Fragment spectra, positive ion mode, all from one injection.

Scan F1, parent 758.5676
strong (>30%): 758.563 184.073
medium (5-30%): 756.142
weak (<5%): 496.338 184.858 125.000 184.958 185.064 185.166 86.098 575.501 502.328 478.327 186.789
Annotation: Level 3: PC 34:2 | C42H80NO8P | [M+H]+. RT = 6.5 min.
Peak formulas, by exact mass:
125.000 C2H6O4P+
184.073 C5H15NO4P+
496.338 C24H51NO7P+
502.328 C26H49NO6P+
575.501 C37H67O4+
758.563 C42H81NO8P+ precursor

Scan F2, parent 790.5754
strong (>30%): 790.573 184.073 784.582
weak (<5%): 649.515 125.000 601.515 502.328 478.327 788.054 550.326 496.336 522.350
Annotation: Lipid: PC O-38:7 (C46H80NO7P, [M+H]+). RT = 6.6 min.
Peak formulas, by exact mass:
184.073 C5H15NO4P+
790.573 C46H81NO7P+ precursor

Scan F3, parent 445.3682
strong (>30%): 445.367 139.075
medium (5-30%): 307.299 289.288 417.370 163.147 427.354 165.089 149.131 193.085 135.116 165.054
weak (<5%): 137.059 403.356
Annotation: Ion formula C29H49O3+; adduct and structure open. Confidence 0.98. RT = 6.8 min.
Peak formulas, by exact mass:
135.116 C10H15+
137.059 C8H9O2+
139.075 C8H11O2+
149.131 C11H17+
163.147 C12H19+
165.054 C9H9O3+
193.085 C11H13O3+
289.288 C21H37+
307.299 C21H39O+
403.356 C27H47O2+ (C2H2O lost)
417.370 C28H49O2+ (CO lost)
427.354 C29H47O2+ (H2O lost)
445.367 C29H49O3+ precursor

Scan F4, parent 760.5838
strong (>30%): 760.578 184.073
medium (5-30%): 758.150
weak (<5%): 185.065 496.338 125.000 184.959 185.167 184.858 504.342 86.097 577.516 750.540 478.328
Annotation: Level 3: PC 34:1 | C42H82NO8P | [M+H]+. Only the total of carbons and double bonds is known. RT = 6.9 min.
Peak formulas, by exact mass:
125.000 C2H6O4P+
184.073 C5H15NO4P+
496.338 C24H51NO7P+
504.342 C26H51NO6P+
760.578 C42H83NO8P+ precursor

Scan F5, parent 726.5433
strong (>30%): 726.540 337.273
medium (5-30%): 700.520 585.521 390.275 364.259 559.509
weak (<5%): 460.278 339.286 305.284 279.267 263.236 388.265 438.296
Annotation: [M+H]+ of PE O-36:4, C41H76NO7P. Confidence 0.95. RT = 6.9 min.
Peak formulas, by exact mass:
337.273 C21H37O3+
364.259 C18H39NO4P+
390.275 C20H41NO4P+
559.509 C37H67O3+
585.521 C39H69O3+
726.540 C41H77NO7P+ precursor

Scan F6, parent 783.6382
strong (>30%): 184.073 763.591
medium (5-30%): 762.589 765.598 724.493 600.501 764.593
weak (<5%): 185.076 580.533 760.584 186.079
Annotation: Fragments are those of a sphingomyelin. Mass fits SM 40:3;O2, C45H87N2O6P, as [M+H]+. RT = 6.9 min.
Peak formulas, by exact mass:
184.073 C5H15NO4P+

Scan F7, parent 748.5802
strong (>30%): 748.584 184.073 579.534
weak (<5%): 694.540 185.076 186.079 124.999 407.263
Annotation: PC 33:0, C41H82NO8P, [M+H]+; phosphatidylcholine by its class-specific fragments. RT = 7.0 min.
Peak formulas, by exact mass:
184.073 C5H15NO4P+
579.534 C37H71O4+
694.540 C37H77NO8P+ (C4H6 lost)
748.584 C41H83NO8P+ precursor

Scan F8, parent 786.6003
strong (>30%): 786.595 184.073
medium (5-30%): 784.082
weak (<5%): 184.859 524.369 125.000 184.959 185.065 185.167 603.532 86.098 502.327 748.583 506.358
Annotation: Fragments are those of a phosphatidylcholine. Mass fits PC 36:2, C44H84NO8P, as [M+H]+. RT = 7.0 min.
Peak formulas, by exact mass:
125.000 C2H6O4P+
184.073 C5H15NO4P+
524.369 C26H55NO7P+
786.595 C44H85NO8P+ precursor

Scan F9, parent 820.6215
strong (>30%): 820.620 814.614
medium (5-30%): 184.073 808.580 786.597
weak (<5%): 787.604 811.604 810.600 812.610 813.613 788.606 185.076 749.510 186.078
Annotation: [M+H]+ of PC O-40:6, C48H86NO7P (rule-based lipid annotation). Sum composition; the individual chains are not resolved. RT = 7.1 min.
Peak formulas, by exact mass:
184.073 C5H15NO4P+
820.620 C48H87NO7P+ precursor

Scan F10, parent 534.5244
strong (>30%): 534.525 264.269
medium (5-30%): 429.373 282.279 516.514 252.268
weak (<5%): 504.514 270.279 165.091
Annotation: Ion formula C35H68NO2+; adduct and structure open. Class: Sphingolipids. Confidence 1.00. RT = 7.2 min.
Peak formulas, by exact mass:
252.268 C17H34N+
264.269 C18H34N+
282.279 C18H36NO+
516.514 C35H66NO+ (H2O lost)
534.525 C35H68NO2+ precursor

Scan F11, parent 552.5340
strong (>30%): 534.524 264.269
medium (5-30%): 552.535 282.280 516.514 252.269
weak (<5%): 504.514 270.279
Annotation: Fragments are those of a ceramide. Mass fits Cer 18:1;O2/17:0, C35H69NO3, as [M+H]+. RT = 7.3 min.
Peak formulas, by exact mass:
252.269 C17H34N+
264.269 C18H34N+
282.280 C18H36NO+
516.514 C35H66NO+ (2 H2O lost)
534.524 C35H68NO2+ (H2O lost)
552.535 C35H70NO3+ precursor

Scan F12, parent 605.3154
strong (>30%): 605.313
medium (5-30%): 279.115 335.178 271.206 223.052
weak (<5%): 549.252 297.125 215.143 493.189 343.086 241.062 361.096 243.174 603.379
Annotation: [M+H]+ of C33H50O6P2. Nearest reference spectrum Bis (2,4-di-tert-butylphenyl) pentaerythritol diphosphite, CC(C)(C)c1ccc(OP2OCC3(CO2)COP(Oc2ccc(C(C)(C)C)cc2C(C)(C)C)OC3)c(C(C)(C)C)c1; the fit is partial, so an isomer is as likely. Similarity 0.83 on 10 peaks. RT = 7.3 min.
Peak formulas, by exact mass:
215.143 C15H19O+
223.052 C11H12O3P+
243.174 C17H23O+
271.206 C19H27O+
335.178 C19H28O3P+
605.313 C33H51O6P2+ precursor

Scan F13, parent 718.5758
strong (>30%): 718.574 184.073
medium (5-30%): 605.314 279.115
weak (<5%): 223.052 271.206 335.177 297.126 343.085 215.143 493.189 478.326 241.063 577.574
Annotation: Lipid: PC O-32:1 (C40H80NO7P, [M+H]+). RT = 7.3 min.
Peak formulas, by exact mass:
184.073 C5H15NO4P+
223.052 C11H12O3P+
271.206 C19H27O+
718.574 C40H81NO7P+ precursor

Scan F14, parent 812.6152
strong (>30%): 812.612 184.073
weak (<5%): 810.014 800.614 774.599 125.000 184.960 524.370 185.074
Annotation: Level 3: PC 38:3 | C46H86NO8P | [M+H]+. RT = 7.3 min.
Peak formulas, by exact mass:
184.073 C5H15NO4P+
812.612 C46H87NO8P+ precursor

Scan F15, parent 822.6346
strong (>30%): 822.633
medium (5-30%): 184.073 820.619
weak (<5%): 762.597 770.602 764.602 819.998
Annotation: ether phosphatidylcholine; PC O-40:5; C48H88NO7P; [M+H]+. RT = 7.5 min.
Peak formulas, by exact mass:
184.073 C5H15NO4P+
764.602 C46H85O6P+•
770.602 C44H85NO7P+ (C4H4 lost)
822.633 C48H89NO7P+ precursor

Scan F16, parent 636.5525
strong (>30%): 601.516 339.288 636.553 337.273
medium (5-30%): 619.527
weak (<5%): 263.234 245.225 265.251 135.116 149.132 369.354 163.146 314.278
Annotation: Lipid: DG 18:1_18:2 (C39H70O5, [M+NH4]+). RT = 7.6 min.
Peak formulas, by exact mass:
337.273 C21H37O3+
339.288 C21H39O3+
601.516 C39H69O4+ (H2O + NH3 lost)
619.527 C39H71O5+ (NH3 lost)
636.553 C39H74NO5+ precursor

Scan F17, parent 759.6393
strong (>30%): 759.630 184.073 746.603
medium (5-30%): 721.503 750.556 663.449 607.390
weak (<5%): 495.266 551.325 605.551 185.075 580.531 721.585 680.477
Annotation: Fragments are those of a sphingomyelin. Mass fits SM 38:1;O2, C43H87N2O6P, as [M+H]+. RT = 7.7 min.
Peak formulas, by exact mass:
184.073 C5H15NO4P+
759.630 C43H88N2O6P+ precursor

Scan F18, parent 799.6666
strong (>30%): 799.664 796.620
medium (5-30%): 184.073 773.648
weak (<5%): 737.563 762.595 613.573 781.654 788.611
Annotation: Level 3: SM 41:2;O2 | C46H91N2O6P | [M+H]+. RT = 7.7 min.
Peak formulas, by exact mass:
184.073 C5H15NO4P+
773.648 C44H90N2O6P+ (C2H2 lost)
799.664 C46H92N2O6P+ precursor

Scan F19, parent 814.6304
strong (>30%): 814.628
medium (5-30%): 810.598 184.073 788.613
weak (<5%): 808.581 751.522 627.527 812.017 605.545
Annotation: Lipid: PC 38:2 (C46H88NO8P, [M+H]+). RT = 7.8 min.
Peak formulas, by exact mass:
184.073 C5H15NO4P+
788.613 C44H87NO8P+ (C2H2 lost)
814.628 C46H89NO8P+ precursor

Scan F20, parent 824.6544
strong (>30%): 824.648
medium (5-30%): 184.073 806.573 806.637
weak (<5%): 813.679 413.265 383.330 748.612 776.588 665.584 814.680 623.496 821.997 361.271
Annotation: ether phosphatidylcholine; PC O-40:4; C48H90NO7P; [M+H]+. RT = 7.9 min.
Peak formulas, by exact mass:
184.073 C5H15NO4P+
383.330 C27H43O+
413.265 C19H42O7P+
806.637 C48H89NO6P+ (H2O lost)
824.648 C48H91NO7P+ precursor

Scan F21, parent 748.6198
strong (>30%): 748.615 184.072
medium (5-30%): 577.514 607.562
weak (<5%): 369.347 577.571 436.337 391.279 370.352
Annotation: ether phosphatidylcholine; PC O-34:0; C42H86NO7P; [M+H]+. RT = 8.0 min.
Peak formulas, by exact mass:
184.072 C5H15NO4P+
607.562 C39H75O4+
748.615 C42H87NO7P+ precursor

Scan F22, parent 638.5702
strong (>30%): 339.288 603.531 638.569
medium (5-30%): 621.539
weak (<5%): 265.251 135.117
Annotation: Fragments are those of a diacylglycerol. Mass fits DG 18:1_18:1, C39H72O5, as [M+NH4]+. RT = 8.1 min.
Peak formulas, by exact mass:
339.288 C21H39O3+
603.531 C39H71O4+ (H2O + NH3 lost)
638.569 C39H76NO5+ precursor

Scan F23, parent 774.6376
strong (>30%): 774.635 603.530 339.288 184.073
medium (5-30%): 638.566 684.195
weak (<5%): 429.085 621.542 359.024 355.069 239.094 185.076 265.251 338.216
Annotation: Level 3: PC O-36:1 | C44H88NO7P | [M+H]+. RT = 8.1 min.
Peak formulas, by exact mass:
184.073 C5H15NO4P+
339.288 C21H39O3+
638.566 C39H77NO3P+
774.635 C44H89NO7P+ precursor

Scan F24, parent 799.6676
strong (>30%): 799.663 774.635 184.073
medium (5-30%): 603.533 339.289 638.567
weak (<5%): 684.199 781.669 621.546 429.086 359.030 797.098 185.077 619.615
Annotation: SM 41:2;O2, C46H91N2O6P, [M+H]+; sphingomyelin by its class-specific fragments. RT = 8.1 min.
Peak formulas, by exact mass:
184.073 C5H15NO4P+
339.289 C21H39O3+
799.663 C46H92N2O6P+ precursor

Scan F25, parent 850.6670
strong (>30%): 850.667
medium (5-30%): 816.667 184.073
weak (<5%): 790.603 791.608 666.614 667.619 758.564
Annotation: Level 3: PC O-42:5 | C50H92NO7P | [M+H]+. RT = 8.3 min.
Peak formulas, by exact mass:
184.073 C5H15NO4P+
850.667 C50H93NO7P+ precursor

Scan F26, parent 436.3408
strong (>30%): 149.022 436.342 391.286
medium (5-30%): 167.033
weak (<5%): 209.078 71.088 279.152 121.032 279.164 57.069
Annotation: Likely formula C26H42O4 ([M+NH4]+, ion C26H46NO4+). Class: Benzene and substituted derivatives. Confidence 0.93. RT = 8.4 min.
Peak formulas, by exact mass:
149.022 C8H5O3+
167.033 C8H7O4+
391.286 C24H39O4+ (C2H7N lost)
436.342 C26H46NO4+ precursor

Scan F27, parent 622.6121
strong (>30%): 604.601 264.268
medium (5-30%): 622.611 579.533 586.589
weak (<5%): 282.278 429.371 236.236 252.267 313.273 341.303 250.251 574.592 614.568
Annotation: Head-group and chain ions give ceramide: Cer 18:1;O2/22:0, C40H79NO3, [M+H]+. RT = 8.5 min.
Peak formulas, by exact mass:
264.268 C18H34N+
282.278 C18H36NO+
586.589 C40H76NO+ (2 H2O lost)
604.601 C40H78NO2+ (H2O lost)
622.611 C40H80NO3+ precursor

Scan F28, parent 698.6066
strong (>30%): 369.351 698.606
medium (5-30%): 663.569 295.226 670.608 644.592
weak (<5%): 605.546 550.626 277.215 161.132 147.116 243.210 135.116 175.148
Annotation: Likely formula C45H76O4 ([M+NH4]+, ion C45H80NO4+). Class: Steroids and steroid derivatives. Confidence 0.98. RT = 8.5 min.
Peak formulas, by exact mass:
295.226 C18H31O3+
369.351 C27H45+
644.592 C42H78NO3+ (C3H2O lost)
663.569 C45H75O3+ (H2O + NH3 lost)
670.608 C44H80NO3+ (CO lost)
698.606 C45H80NO4+ precursor

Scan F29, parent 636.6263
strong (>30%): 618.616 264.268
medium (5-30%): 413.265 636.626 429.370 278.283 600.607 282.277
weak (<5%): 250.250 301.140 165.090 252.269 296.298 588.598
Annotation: Fragments are those of a ceramide. Mass fits Cer 18:1;O2/23:0, C41H81NO3, as [M+H]+. RT = 8.7 min.
Peak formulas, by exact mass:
264.268 C18H34N+
278.283 C19H36N+
282.277 C18H36NO+
600.607 C41H78NO+ (2 H2O lost)
618.616 C41H80NO2+ (H2O lost)
636.626 C41H82NO3+ precursor

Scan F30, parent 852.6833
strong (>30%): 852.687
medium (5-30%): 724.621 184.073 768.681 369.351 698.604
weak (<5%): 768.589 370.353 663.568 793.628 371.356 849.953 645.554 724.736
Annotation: [M+H]+ of PC O-42:4, C50H94NO7P (rule-based lipid annotation). Sum composition; the individual chains are not resolved. RT = 8.8 min.
Peak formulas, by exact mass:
184.073 C5H15NO4P+
369.351 C27H45+
663.568 C38H80O6P+
768.589 C44H83NO7P+ (C6H12 lost)
852.687 C50H95NO7P+ precursor

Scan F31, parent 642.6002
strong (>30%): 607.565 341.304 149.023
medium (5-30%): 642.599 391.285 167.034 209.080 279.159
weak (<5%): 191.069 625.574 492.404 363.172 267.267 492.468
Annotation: Head-group and chain ions give diacylglycerol: DG 18:0_18:0, C39H76O5, [M+NH4]+. RT = 8.9 min.
Peak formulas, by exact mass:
341.304 C21H41O3+
607.565 C39H75O4+ (H2O + NH3 lost)
625.574 C39H77O5+ (NH3 lost)
642.599 C39H80NO5+ precursor

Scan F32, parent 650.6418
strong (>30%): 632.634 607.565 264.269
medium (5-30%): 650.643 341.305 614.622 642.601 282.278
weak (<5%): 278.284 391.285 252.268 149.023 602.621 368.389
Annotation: Cer 18:1;O2/24:0, C42H83NO3, [M+H]+; ceramide by its class-specific fragments. RT = 8.9 min.
Peak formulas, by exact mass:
264.269 C18H34N+
282.278 C18H36NO+
341.305 C21H41O3+
614.622 C42H80NO+ (2 H2O lost)
632.634 C42H82NO2+ (H2O lost)
650.643 C42H84NO3+ precursor

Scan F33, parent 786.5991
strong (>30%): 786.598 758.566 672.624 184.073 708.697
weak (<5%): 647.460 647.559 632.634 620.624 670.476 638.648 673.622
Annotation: Lipid: PC 36:2 (C44H84NO8P, [M+H]+). Only the total of carbons and double bonds is known. RT = 8.9 min.
Peak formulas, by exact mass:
184.073 C5H15NO4P+
758.566 C42H81NO8P+ (C2H4 lost)
786.598 C44H85NO8P+ precursor

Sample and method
Organism: Homo sapiens
Study design: Human plasma lipidomics after dietary interventions: a saturated versus monounsaturated fat diet for 4 weeks, or overfeeding for 2 weeks. Runs are mostly individual plasma samples plus reference pooled samples.
Material: plasma
Study: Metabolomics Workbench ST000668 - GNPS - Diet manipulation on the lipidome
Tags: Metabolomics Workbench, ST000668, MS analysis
